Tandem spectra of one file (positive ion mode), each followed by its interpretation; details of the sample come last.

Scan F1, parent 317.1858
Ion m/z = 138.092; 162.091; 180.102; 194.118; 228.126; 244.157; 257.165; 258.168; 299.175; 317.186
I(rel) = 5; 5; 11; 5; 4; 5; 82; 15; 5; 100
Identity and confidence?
Tentative composition C18H25N2O3+. Retention time: 248 s.
Peaks: 317.186 C18H25N2O3+ (precursor); 299.175 C18H23N2O2+ (loss of H2O); 257.165 C16H21N2O+ (loss of C2H4O2); 194.118 C11H16NO2+ (loss of C7H9NO); 180.102 C10H14NO2+ (loss of C8H11NO); 162.091 C10H12NO+ (loss of C8H13NO2); 138.092 C8H12NO+ (loss of C10H13NO2)

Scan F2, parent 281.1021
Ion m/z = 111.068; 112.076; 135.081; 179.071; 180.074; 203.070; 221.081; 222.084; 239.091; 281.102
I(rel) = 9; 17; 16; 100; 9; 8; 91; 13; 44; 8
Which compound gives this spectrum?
Ion C14H17O6+, likely [M+H]+ of C14H16O6; structure open. Retention time: 197 s.
Peaks: 281.102 C14H17O6+ (precursor); 239.091 C12H15O5+ (loss of C2H2O); 221.081 C12H13O4+ (loss of C2H4O2); 203.070 C12H11O3+ (loss of C2H6O3); 179.071 C10H11O3+ (loss of C4H6O3); 135.081 C9H11O+ (loss of C5H6O5)

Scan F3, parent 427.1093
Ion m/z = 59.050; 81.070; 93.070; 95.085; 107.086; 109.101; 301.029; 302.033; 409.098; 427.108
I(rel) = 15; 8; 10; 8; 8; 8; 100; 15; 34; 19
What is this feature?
Level 4: C15H13F3N8O4 | [M+H]+. Retention time: 233 s.
Peaks: 427.108 C15H14F3N8O4+ (precursor); 409.098 C15H12F3N8O3+ (loss of H2O); 109.101 C8H13+; 107.086 C8H11+; 95.085 C7H11+; 93.070 C7H9+; 81.070 C6H9+; 59.050 C3H7O+

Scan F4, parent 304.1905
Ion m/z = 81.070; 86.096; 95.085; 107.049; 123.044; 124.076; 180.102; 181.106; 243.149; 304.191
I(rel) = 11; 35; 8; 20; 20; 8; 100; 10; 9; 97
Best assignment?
Composition C18H26NO3+; not identified further. Retention time: 247 s.
Peaks: 304.191 C18H26NO3+ (precursor); 180.102 C10H14NO2+ (loss of C8H12O); 124.076 C7H10NO+ (loss of C11H16O2); 123.044 C7H7O2+ (loss of C11H19NO); 107.049 C7H7O+ (loss of C11H19NO2); 95.085 C7H11+; 86.096 C5H12N+; 81.070 C6H9+

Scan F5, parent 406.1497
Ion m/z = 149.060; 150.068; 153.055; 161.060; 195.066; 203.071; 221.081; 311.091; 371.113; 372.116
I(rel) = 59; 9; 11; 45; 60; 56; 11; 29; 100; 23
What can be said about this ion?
Composition C20H24NO8+; not identified further. Retention time: 205 s.
Peaks: 371.113 C20H19O7+ (loss of H2O + NH3); 311.091 C18H15O5+ (loss of C2H9NO3); 221.081 C12H13O4+ (loss of C8H11NO4); 203.071 C12H11O3+; 195.066 C10H11O4+; 161.060 C10H9O2+; 153.055 C8H9O3+; 149.060 C9H9O2+

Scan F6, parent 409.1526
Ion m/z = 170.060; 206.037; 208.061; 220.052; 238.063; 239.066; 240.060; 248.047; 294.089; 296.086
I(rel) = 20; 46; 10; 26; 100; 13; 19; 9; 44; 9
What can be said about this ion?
amlodipine, CCOC(=O)C1=C(COCCN)NC(C)=C(C(=O)OC)C1c1ccccc1Cl; C20H25ClN2O5, [M+H]+. No standard was run. Retention time: 223 s.
Peaks: 294.089 C15H17ClNO3+ (loss of C5H9NO2); 248.047 C13H11ClNO2+ (loss of C7H15NO3); 238.063 C12H13ClNO2+ (loss of C8H13NO3); 220.052 C12H11ClNO+ (loss of C8H15NO4); 208.061 C10H10NO4+; 206.037 C11H9ClNO+; 170.060 C11H8NO+
Possible structures for C20H25ClN2O5 [M+H]+ (probability): amlodipine, CCOC(=O)C1=C(COCCN)NC(C)=C(C(=O)OC)C1c1ccccc1Cl 0.99; not listed 0.01

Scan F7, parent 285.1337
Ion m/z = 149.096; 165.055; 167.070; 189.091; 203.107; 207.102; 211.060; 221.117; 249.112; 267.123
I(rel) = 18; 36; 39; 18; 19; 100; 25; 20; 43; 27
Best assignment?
Ion C14H21O6+, likely [M+H]+ of C14H20O6; structure open. Retention time: 197 s.
Peaks: 267.123 C14H19O5+ (loss of H2O); 249.112 C14H17O4+ (loss of 2 H2O); 221.117 C13H17O3+ (loss of CH2O2 + H2O); 211.060 C10H11O5+ (loss of C4H10O); 207.102 C12H15O3+ (loss of C2H6O3); 203.107 C13H15O2+ (loss of CH6O4); 189.091 C12H13O2+ (loss of C2H8O4); 167.070 C9H11O3+ (loss of C5H10O3); 165.055 C9H9O3+ (loss of C5H12O3); 149.096 C10H13O+ (loss of C4H8O5)
Possible structures for C14H20O6 [M+H]+ (probability): Cc1c(CCCC(C)O)oc(CCC(=O)O)c1C(=O)O 0.21; not listed 0.79

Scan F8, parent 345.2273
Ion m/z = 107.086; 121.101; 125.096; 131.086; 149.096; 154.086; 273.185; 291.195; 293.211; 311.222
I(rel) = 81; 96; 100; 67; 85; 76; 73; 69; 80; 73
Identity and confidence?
Composition C18H33O6+; not identified further. Retention time: 218 s.
Peaks: 291.195 C18H27O3+ (loss of 3 H2O); 273.185 C18H25O2+ (loss of H8O4); 149.096 C10H13O+ (loss of C8H20O5); 131.086 C10H11+; 125.096 C8H13O+; 121.101 C9H13+; 107.086 C8H11+

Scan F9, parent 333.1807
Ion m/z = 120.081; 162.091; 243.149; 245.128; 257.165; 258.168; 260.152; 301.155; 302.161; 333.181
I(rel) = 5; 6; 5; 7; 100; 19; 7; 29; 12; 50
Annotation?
Ion C18H25N2O4+, likely [M+H]+ of C18H24N2O4; structure open. Retention time: 209 s.
Peaks: 333.181 C18H25N2O4+ (precursor); 301.155 C17H21N2O3+ (loss of CH4O); 257.165 C16H21N2O+ (loss of C2H4O3); 245.128 C14H17N2O2+ (loss of C4H8O2); 243.149 C15H19N2O+ (loss of C3H6O3); 162.091 C10H12NO+ (loss of C8H13NO3); 120.081 C8H10N+

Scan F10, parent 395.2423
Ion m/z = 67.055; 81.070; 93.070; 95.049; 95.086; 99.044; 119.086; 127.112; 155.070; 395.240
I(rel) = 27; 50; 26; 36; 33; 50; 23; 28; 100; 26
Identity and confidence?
Tentative composition C22H35O6+. Retention time: 235 s.
Peaks: 395.240 C22H35O6+ (precursor); 155.070 C8H11O3+; 127.112 C8H15O+; 119.086 C9H11+; 99.044 C5H7O2+; 95.086 C7H11+; 95.049 C6H7O+; 93.070 C7H9+; 81.070 C6H9+; 67.055 C5H7+

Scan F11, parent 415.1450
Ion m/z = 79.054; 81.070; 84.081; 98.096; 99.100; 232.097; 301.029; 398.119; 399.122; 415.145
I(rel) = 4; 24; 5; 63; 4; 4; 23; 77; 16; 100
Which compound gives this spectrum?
[M+H]+ of flecainide (C17H20F6N2O3); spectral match. O=C(NCC1CCCCN1)c1cc(OCC(F)(F)F)ccc1OCC(F)(F)F. Compound class: Benzene and substituted derivatives. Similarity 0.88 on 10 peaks. Retention time: 209 s.
Peaks: 415.145 C17H21F6N2O3+ (precursor); 398.119 C17H18F6NO3+ (loss of NH3); 301.029 C11H7F6O3+ (*C(=O)c1cc(OCC(F)(F)F)ccc1OCC(F)(F)F); 98.096 C6H12N+ (*CC1CCCCN1); 84.081 C5H10N+ tetrahydropyridinium (piperidine type); 81.070 C6H9+; 79.054 C6H7+

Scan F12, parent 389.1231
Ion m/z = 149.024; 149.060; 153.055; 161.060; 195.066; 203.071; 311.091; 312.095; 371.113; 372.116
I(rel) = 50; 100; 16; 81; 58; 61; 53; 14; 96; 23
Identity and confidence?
Composition C20H21O8+; not identified further. Retention time: 205 s.
Peaks: 371.113 C20H19O7+ (loss of H2O); 311.091 C18H15O5+ (loss of C2H6O3); 203.071 C12H11O3+ (loss of C8H10O5); 195.066 C10H11O4+ (loss of C10H10O4); 161.060 C10H9O2+; 153.055 C8H9O3+; 149.060 C9H9O2+; 149.024 C8H5O3+

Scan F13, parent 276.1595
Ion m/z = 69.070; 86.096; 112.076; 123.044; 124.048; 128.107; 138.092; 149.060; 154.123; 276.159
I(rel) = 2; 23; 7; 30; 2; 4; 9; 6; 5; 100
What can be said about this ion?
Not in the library, but it fragments like Piperanine (O=C(C=CCCc1ccc2c(c1)OCO2)N1CCCCC1) offset by -12.0000 = -C. Formula C16H21NO3, [M+H]+. The scaffold is a hypothesis. Retention time: 214 s.
Peaks: 276.159 C16H22NO3+ (precursor); 154.123 C9H16NO+ (loss of C7H6O2); 149.060 C9H9O2+ (loss of C7H13NO); 138.092 C8H12NO+ (loss of C8H10O2); 128.107 C7H14NO+ (loss of C9H8O2); 123.044 C7H7O2+ (loss of C9H15NO); 112.076 C6H10NO+ (loss of C10H12O2); 86.096 C5H12N+ (loss of C11H10O3); 69.070 C5H9+

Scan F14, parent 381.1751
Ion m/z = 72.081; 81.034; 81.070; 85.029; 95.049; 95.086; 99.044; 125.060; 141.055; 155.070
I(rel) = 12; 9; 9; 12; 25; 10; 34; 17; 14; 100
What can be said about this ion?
Composition C16H29O10+; not identified further. Retention time: 242 s.
Peaks: 155.070 C8H11O3+; 141.055 C7H9O3+; 125.060 C7H9O2+; 99.044 C5H7O2+; 95.086 C7H11+; 95.049 C6H7O+; 85.029 C4H5O2+; 81.070 C6H9+; 81.034 C5H5O+
Possible structures for C16H30O11 [M+H-H2O]+ (probability): COCC1OC(OC2C(COC)OC(O)C(OC)C2O)C(OC)C(O)C1O 0.30; COCC1OC(OC2C(COC)OC(O)C(O)C2OC)C(O)C(OC)C1O 0.12; not listed 0.58

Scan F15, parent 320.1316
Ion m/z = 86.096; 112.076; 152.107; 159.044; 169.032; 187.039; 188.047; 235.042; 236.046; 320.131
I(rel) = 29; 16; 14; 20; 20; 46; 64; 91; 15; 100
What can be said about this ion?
Ion C17H22NO3S+, likely [M+H]+ of C17H21NO3S; structure open. Retention time: 241 s.
Peaks: 320.131 C17H22NO3S+ (precursor); 235.042 C12H11O3S+ (loss of C5H11N); 188.047 C11H8O3+•; 187.039 C11H7O3+ (loss of C6H15NS); 169.032 C8H9O2S+ (loss of C9H13NO); 159.044 C10H7O2+ (loss of C7H15NOS); 152.107 C9H14NO+ (loss of C8H8O2S); 112.076 C6H10NO+; 86.096 C5H12N+

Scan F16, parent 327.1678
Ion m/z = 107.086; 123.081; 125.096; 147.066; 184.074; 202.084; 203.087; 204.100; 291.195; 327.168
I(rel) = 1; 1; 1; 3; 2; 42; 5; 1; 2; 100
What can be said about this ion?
No annotation. Retention time: 212 s.

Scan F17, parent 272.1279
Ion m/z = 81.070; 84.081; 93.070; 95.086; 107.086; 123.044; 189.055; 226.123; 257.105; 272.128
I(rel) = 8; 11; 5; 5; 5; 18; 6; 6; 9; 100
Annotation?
Composition C16H18NO3+; not identified further. Retention time: 225 s.
Peaks: 272.128 C16H18NO3+ (precursor); 257.105 C15H15NO3+•; 226.123 C15H16NO+ (loss of CH2O2); 189.055 C11H9O3+ (loss of C5H9N); 123.044 C7H7O2+ (loss of C9H11NO); 107.086 C8H11+ (loss of C8H7NO3); 95.086 C7H11+ (loss of C9H7NO3); 93.070 C7H9+ (loss of C9H9NO3); 84.081 C5H10N+ (loss of C11H8O3); 81.070 C6H9+ (loss of C10H9NO3)

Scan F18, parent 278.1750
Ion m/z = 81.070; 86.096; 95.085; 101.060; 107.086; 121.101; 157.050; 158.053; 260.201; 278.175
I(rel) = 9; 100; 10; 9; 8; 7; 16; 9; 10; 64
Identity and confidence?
Ion C16H24NO3+, likely [M+H]+ of C16H23NO3; structure open. Class: Piperidines. Retention time: 221 s.
Peaks: 278.175 C16H24NO3+ (precursor); 121.101 C9H13+ (loss of C7H11NO3); 107.086 C8H11+ (loss of C8H13NO3); 101.060 C5H9O2+ (loss of C11H15NO); 95.085 C7H11+ (loss of C9H13NO3); 86.096 C5H12N+ (loss of C11H12O3); 81.070 C6H9+ (loss of C10H15NO3)
Possible structures for C16H23NO3 [M+H]+ (probability): O=C(CCCCc1ccc(O)c(O)c1)N1CCCCC1 0.53; not listed 0.47

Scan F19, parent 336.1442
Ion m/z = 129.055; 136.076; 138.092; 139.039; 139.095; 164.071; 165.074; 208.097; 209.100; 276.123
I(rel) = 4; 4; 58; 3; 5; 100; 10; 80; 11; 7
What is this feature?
Composition C17H22NO6+; not identified further. Retention time: 219 s.
Peaks: 276.123 C15H18NO4+ (loss of C2H4O2); 208.097 C11H14NO3+ (loss of C6H8O3); 164.071 C9H10NO2+ (loss of C8H12O4); 138.092 C8H12NO+ (loss of C9H10O5); 129.055 C6H9O3+

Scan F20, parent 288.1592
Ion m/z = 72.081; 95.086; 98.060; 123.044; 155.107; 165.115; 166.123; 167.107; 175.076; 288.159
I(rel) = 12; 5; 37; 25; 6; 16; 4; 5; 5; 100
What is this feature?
Ion C17H22NO3+, likely [M+H]+ of C17H21NO3; structure open. Retention time: 222 s.
Peaks: 288.159 C17H22NO3+ (precursor); 175.076 C11H11O2+ (loss of C6H11NO); 167.107 C10H15O2+ (loss of C7H7NO); 166.123 C10H16NO+ (loss of C7H6O2); 165.115 C10H15NO+•; 155.107 C9H15O2+ (loss of C8H7NO); 123.044 C7H7O2+ (loss of C10H15NO); 98.060 C5H8NO+ (loss of C12H14O2); 95.086 C7H11+ (loss of C10H11NO3); 72.081 C4H10N+
Possible structures for C17H21NO3 [M+H]+ (probability): O=C(C=CC=CCCc1ccc(O)c(O)c1)N1CCCC1 (in silico) 0.18; not listed 0.82

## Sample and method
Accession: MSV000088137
